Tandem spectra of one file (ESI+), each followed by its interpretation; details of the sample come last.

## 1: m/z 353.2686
261.2219 100 C18H29O+ (C3H8O3 lost)
353.2697 47 precursor
335.2581 31 C21H35O3+ (H2O lost)
95.0853 29 C7H11+
243.2107 24 C18H27+
135.1164 22 C10H15+
262.2245 21
109.1003 21 C8H13+
81.0690 20 C6H9+
149.1308 18
123.1168 16 C9H15+
121.1006 15 C9H13+
133.1013 14 C10H13+
163.1477 12 C12H19+
107.0858 12 C8H11+
173.1336 11
93.0695 10 C7H9+
279.2310 10 C18H31O2+ (C3H6O2 lost)
131.0857 10 C10H11+
145.1003 10 C11H13+
119.0866 8
79.0539 8 C6H7+
Assignment: C21H37O4+; most likely C21H36O4 as [M+H]+. No structure assigned. Class: Fatty Acyls. It comes off at 8.1 min.

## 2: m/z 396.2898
121.0648 100 C8H9O+
396.2893 59 precursor
138.0909 55 C8H12NO+
259.2058 15 C18H27O+
122.0671 13
175.1482 12 C13H19+
149.1322 10 C11H17+
161.1333 10 C12H17+
81.0700 8 C6H9+
147.1158 8 C11H15+
135.1169 8 C10H15+
119.0852 7 C9H11+
248.1665 7
220.1291 7
79.0541 7 C6H7+
136.0753 7 C8H10NO+
163.1469 7
139.0908 6
241.1965 6
159.1187 5
93.0688 5 C7H9+
133.1005 5 C10H13+
Assignment: Composition C26H38NO2+; not identified further. Class: Phenols. It comes off at 8.4 min.

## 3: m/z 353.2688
261.2220 100 C18H29O+ (C3H8O3 lost)
353.2698 45 precursor
95.0849 26 C7H11+
135.1172 26 C10H15+
243.2104 24 C18H27+
335.2580 23 C21H35O3+ (H2O lost)
81.0688 21
123.1166 19 C9H15+
121.1009 17 C9H13+
149.1324 17 C11H17+
109.0998 14
93.0696 14 C7H9+
107.0850 13 C8H11+
163.1472 12 C12H19+
173.1330 12 C13H17+
262.2242 12
159.1150 10
137.1335 9
147.1162 9 C11H15+
161.1315 9 C12H17+
131.0848 8 C10H11+
145.0998 7
Assignment: C21H37O4+; most likely C21H36O4 as [M+H]+. No structure assigned. It comes off at 8.1 min.

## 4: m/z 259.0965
259.0966 100 precursor
229.0486 16 C13H9O4+ (C2H6 lost)
227.0706 7 C14H11O3+ (CH4O lost)
205.0503 5 C11H9O4+ (C4H6 lost)
201.0536 4 C12H9O3+ (C3H6O lost)
189.0538 3 C11H9O3+ (C4H6O lost)
217.0511 3
213.0546 3 C13H9O3+ (C2H6O lost)
230.0534 2
244.0721 2 C14H12O4+•
243.0668 2
202.0257 2 C11H6O4+•
177.0532 1
217.0842 1
199.0754 1 C13H11O2+ (C2H4O2 lost)
171.0814 1
231.1016 1 C14H15O3+ (CO lost)
229.0891 1
228.0745 1
231.0688 1
241.0855 1 C15H13O3+ (H2O lost)
216.0752 1
Assignment: Composition C15H15O4+; not identified further. It comes off at 8.5 min.

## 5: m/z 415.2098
278.0769 100 C12H15NaO6+•
263.0530 62 C11H12NaO6+
415.2093 25 precursor
279.0840 23 C12H16NaO6+
264.0556 8
413.2341 7
280.0809 5
235.0596 5 C12H11O5+
Assignment: C22H32NaO6+; most likely C22H32O6 as [M+Na]+. No structure assigned. It comes off at 8.7 min.

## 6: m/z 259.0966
259.0968 100 precursor
229.0497 16 C13H9O4+ (C2H6 lost)
227.0697 7 C14H11O3+ (CH4O lost)
205.0488 7 C11H9O4+ (C4H6 lost)
189.0540 3 C11H9O3+ (C4H6O lost)
217.0497 3 C12H9O4+ (C3H6 lost)
201.0543 2 C12H9O3+ (C3H6O lost)
244.0733 2 C14H12O4+•
213.0542 2 C13H9O3+ (C2H6O lost)
230.0498 2
171.0799 2 C12H11O+ (C3H4O3 lost)
243.0642 2 C14H11O4+ (CH4 lost)
203.0340 1 C11H7O4+ (C4H8 lost)
228.0762 1
217.0853 1 C13H13O3+ (C2H2O lost)
231.0658 1 C13H11O4+ (C2H4 lost)
161.0602 1 C10H9O2+ (C5H6O2 lost)
226.0608 1
241.0885 1
202.0831 1
177.0562 1
Assignment: Composition C15H15O4+; not identified further. It comes off at 8.5 min.

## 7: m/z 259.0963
259.0966 100 precursor
229.0490 19 C13H9O4+ (C2H6 lost)
227.0712 7
189.0546 5 C11H9O3+ (C4H6O lost)
201.0543 5 C12H9O3+ (C3H6O lost)
217.0488 4 C12H9O4+ (C3H6 lost)
205.0491 4 C11H9O4+ (C4H6 lost)
244.0722 3 C14H12O4+•
243.0647 3 C14H11O4+ (CH4 lost)
230.0551 2
213.0560 2
228.0767 2
231.0611 1
161.0574 1
203.0339 1 C11H7O4+ (C4H8 lost)
173.0587 1 C11H9O2+ (C4H6O2 lost)
217.0824 1
231.1003 1
Assignment: C15H15O4+; most likely C15H14O4 as [M+H]+. No structure assigned. Class: Coumarins and derivatives. It comes off at 8.0 min.
Possible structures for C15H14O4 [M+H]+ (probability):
- 0.24 Xanthoxyletin, COc1c2c(cc3oc(=O)ccc13)OC(C)(C)C=C2
- 0.07 5-Methoxyseselin, COc1cc2c(c3oc(=O)ccc13)C=CC(C)(C)O2
- 0.69 something else

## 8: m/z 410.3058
152.1068 100 C9H14NO+
121.0647 95 C8H9O+
410.3056 88 precursor
122.0684 20
135.1143 16
326.2118 15 C21H28NO2+ (C6H12 lost)
375.1410 12
335.1958 10
342.2408 10
175.1476 9 C13H19+
259.2156 9
157.1030 8
300.1926 8
161.1319 7 C12H17+
248.1542 7
153.1097 7
160.0767 7
302.2109 6 C19H28NO2+
249.1655 6
273.1255 6
331.2532 6
83.0086 6
Assignment: Composition C27H40NO2+; not identified further. It comes off at 8.8 min.

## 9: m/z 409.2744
221.1541 100 C14H21O2+
409.2728 96 precursor
151.0754 30 C9H11O2+
203.1430 26 C14H19O+
93.0709 26
121.1009 19 C9H13+
137.0956 15 C9H13O+
150.0914 15
107.0855 15 C8H11+
222.1561 14
165.0910 14 C10H13O2+
105.0699 14 C8H9+
171.1160 14 C13H15+
121.0643 14 C8H9O+
201.1278 13 C14H17O+
95.0494 13 C6H7O+
147.1169 12 C11H15+
143.0845 12 C11H11+
95.0845 12 C7H11+
187.1149 11
133.1005 11 C10H13+
81.0678 11
Assignment: Composition C27H37O3+; not identified further. It comes off at 8.1 min.

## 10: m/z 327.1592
327.1598 100
239.0702 28 C15H11O3+ (C5H12O lost)
271.0970 24 C16H15O4+ (C4H8 lost)
297.1111 23 C18H17O4+ (C2H6 lost)
285.1136 22
259.0958 18 C15H15O4+ (C5H8 lost)
241.0490 14 C14H9O4+ (C6H14 lost)
255.0642 10 C15H11O4+ (C5H12 lost)
211.0762 8
227.0696 7 C14H11O3+
272.1053 6 C16H16O4+•
253.0879 6
215.0708 5 C13H11O3+
217.0502 5 C12H9O4+
240.0742 5
183.0803 4 C13H11O+
298.1143 4
312.1406 4
229.0481 4
242.0579 4 C14H10O4+•
173.0601 3 C11H9O2+
256.0689 3
Assignment: Composition C20H23O4+; not identified further. It comes off at 8.7 min.

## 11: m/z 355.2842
263.2370 100 C18H31O+ (C3H8O3 lost)
245.2279 59
337.2747 35 C21H37O3+ (H2O lost)
95.0855 24 C7H11+
81.0696 15 C6H9+
355.2840 14 precursor
338.2754 12
246.2282 11
161.1324 11 C12H17+
163.1473 10 C12H19+
149.1328 10 C11H17+
133.1036 8
264.2373 8
123.1158 8 C9H15+
141.1265 7 C9H17O+
121.0988 6
165.1649 6
109.0999 6
147.1171 6 C11H15+
139.1488 6
179.1801 6 C13H23+
281.2461 5 C18H33O2+ (C3H6O2 lost)
Assignment: [M+H]+ of MG 18:2, C21H38O4; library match, given at the level the spectrum supports. The chain is known only by its carbons and double bonds. It comes off at 8.8 min.

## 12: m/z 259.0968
259.0968 100 precursor
229.0501 19 C13H9O4+ (C2H6 lost)
227.0684 7
201.0549 4 C12H9O3+ (C3H6O lost)
189.0568 4
205.0504 4 C11H9O4+ (C4H6 lost)
217.0502 4 C12H9O4+ (C3H6 lost)
244.0732 3 C14H12O4+•
230.0534 3
243.0641 2 C14H11O4+ (CH4 lost)
213.0548 2 C13H9O3+ (C2H6O lost)
241.0875 1
228.0741 1
229.0871 1
177.0541 1 C10H9O3+ (C5H6O lost)
202.0254 1
171.0789 1
199.0765 1
226.0618 1
203.0352 1
203.0690 1
Assignment: C15H15O4+; most likely C15H14O4 as [M+H]+. No structure assigned. It comes off at 7.9 min.
Possible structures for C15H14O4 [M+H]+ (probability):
- 0.24 Xanthoxyletin, COc1c2c(cc3oc(=O)ccc13)OC(C)(C)C=C2
- 0.07 5-Methoxyseselin, COc1cc2c(c3oc(=O)ccc13)C=CC(C)(C)O2
- 0.69 something else

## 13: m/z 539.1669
281.0787 100 C15H14NaO4+
401.1251 58
409.2890 35
371.0729 18 C17H16NaO8+
299.0896 14 C15H16NaO5+
402.1270 13
537.3002 11
282.0818 9
95.0860 8 C7H11+
510.2498 7
409.2291 6
213.0726 6 C8H14NaO5+
385.1243 6 C19H22NaO7+
299.9225 6
300.0521 6
149.0736 6
165.0544 6 C9H9O3+
343.0754 5
191.1114 5
325.1651 5
261.1364 5
312.0608 5
Assignment: Composition C30H28NaO8+; not identified further. It comes off at 8.5 min.

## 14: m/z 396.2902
121.0645 100 C8H9O+
396.2901 61 precursor
138.0908 31 C8H12NO+
259.2059 19 C18H27O+
121.1030 14
136.0750 10 C8H10NO+
95.0848 9 C7H11+
107.0858 8 C8H11+
161.1325 7 C12H17+
119.0850 7 C9H11+
316.2242 7
93.0689 7 C7H9+
217.1967 7
175.1451 6
122.0682 6
133.0986 5
276.1931 5
248.1627 5
79.0528 5
135.1166 5 C10H15+
91.0538 5 C7H7+
109.1032 5
Assignment: C26H38NO2+; most likely C26H37NO2 as [M+H]+. No structure assigned. Class: Phenols. It comes off at 8.3 min.

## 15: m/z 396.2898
121.0641 100 C8H9O+
138.0917 48 C8H12NO+
396.2891 37 precursor
93.0692 10 C7H9+
107.0848 9 C8H11+
122.0692 8
259.2059 8 C18H27O+
95.0855 8 C7H11+
175.1463 7
161.1326 6 C12H17+
135.1172 6 C10H15+
136.0779 5
149.1350 5
121.1020 5 C9H13+
262.1789 5 C16H24NO2+
220.1340 5 C13H18NO2+
241.2018 4
314.2107 4 C20H28NO2+ (C6H10 lost)
133.0995 4
Assignment: C26H38NO2+; most likely C26H37NO2 as [M+H]+. No structure assigned. It comes off at 8.6 min.

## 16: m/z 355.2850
263.2368 100 C18H31O+ (C3H8O3 lost)
245.2267 54 C18H29+
337.2757 50
355.2869 37
109.1014 32 C8H13+
81.0700 28 C6H9+
264.2419 23
123.1161 21 C9H15+
161.1346 19
133.1017 18 C10H13+
95.0844 18
111.0796 13 C7H11O+
121.1004 13 C9H13+
175.1495 13
165.1625 13
135.1160 12 C10H15+
246.2263 11
163.1334 8 C8H19O3+
83.0854 8 C6H11+
119.0841 8
151.1494 8
159.1193 7
Assignment: C21H39O4+; most likely C21H38O4 as [M+H]+. No structure assigned. It comes off at 8.8 min.

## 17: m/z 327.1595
327.1603 100
271.0952 14 C16H15O4+ (C4H8 lost)
239.0702 13 C15H11O3+ (C5H12O lost)
285.1111 13 C17H17O4+ (C3H6 lost)
297.1119 10 C18H17O4+ (C2H6 lost)
241.0495 5 C14H9O4+ (C6H14 lost)
255.0654 5 C15H11O4+ (C5H12 lost)
213.0570 4
227.0697 3 C14H11O3+
253.0808 3
259.0949 3
229.0518 3
211.0762 3 C14H11O2+
217.0489 3 C12H9O4+
203.0343 2 C11H7O4+
242.0502 2
298.1122 2
240.0726 2
183.0818 2
155.0853 2 C12H11+
286.1074 1
191.0354 1
Assignment: C20H23O4+; most likely C20H22O4 as [M+H]+. No structure assigned. It comes off at 8.7 min.
Possible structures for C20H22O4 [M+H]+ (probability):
- 0.29 Dentatin, C=CC(C)(C)c1c2c(c(OC)c3ccc(=O)oc13)C=CC(C)(C)O2
- 0.17 C=CC(C)(C)c1c(OC)c2c(c3ccc(=O)oc13)OC(C)(C)C=C2
- 0.54 something else

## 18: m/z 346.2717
346.2715 100 precursor
179.1436 17 C12H19O+
243.1777 3
81.0304 2 C3H6NaO+
121.1061 2
111.1177 2 C8H15+
152.0127 2
190.1700 2
125.0579 2 C5H10NaO2+
312.0649 2
302.2264 2
325.1720 2
137.1340 1
293.1367 1
198.1372 1
149.0108 1
149.0601 1
229.0892 1
156.1136 1
330.0749 1
133.1053 1
189.0366 1
Assignment: Composition C20H37NNaO2+; not identified further. This ion alone may not settle the call. It comes off at 8.1 min.

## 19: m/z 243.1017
243.1023 100 precursor
189.0544 90 C11H9O3+ (C4H6 lost)
159.0432 25 C10H7O2+ (C5H8O lost)
145.0673 18
175.0395 18 C10H7O3+ (C5H8 lost)
131.0499 13 C9H7O+
186.0293 11
213.0514 11
187.0412 9
211.0774 9
132.0525 9
85.1000 9
99.1153 8
161.0621 8
199.0738 8
143.0503 7
172.0553 7
147.0430 7 C9H7O2+ (C6H8O lost)
129.0700 7 C10H9+
160.0500 7
201.0567 6
204.0753 5
Assignment: Composition C15H15O3+; not identified further. It comes off at 8.8 min.

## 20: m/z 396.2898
396.2903 100 precursor
121.0641 82 C8H9O+
138.0912 67 C8H12NO+
259.2062 18 C18H27O+
149.1332 11 C11H17+
135.1156 10
241.1943 8 C18H25+
136.0755 8 C8H10NO+
175.1491 7
220.1352 7
161.1340 7
122.0674 6
93.0689 6 C7H9+
217.1932 5
260.2080 5
314.2113 4 C20H28NO2+ (C6H10 lost)
147.1169 4 C11H15+
288.1920 4
206.1233 4
81.0691 4 C6H9+
185.1334 3
107.0850 3 C8H11+
Assignment: C26H38NO2+; most likely C26H37NO2 as [M+H]+. No structure assigned. It comes off at 8.5 min.

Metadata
Organism or sample type: Citrus sinensis
MS platform: maXis 4G
Study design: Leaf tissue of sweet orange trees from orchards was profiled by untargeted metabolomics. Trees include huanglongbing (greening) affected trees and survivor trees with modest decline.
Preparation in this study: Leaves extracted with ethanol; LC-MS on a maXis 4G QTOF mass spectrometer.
Method: maXis 4G LC-MS
Material: leaf
Extract: ethanol
Project: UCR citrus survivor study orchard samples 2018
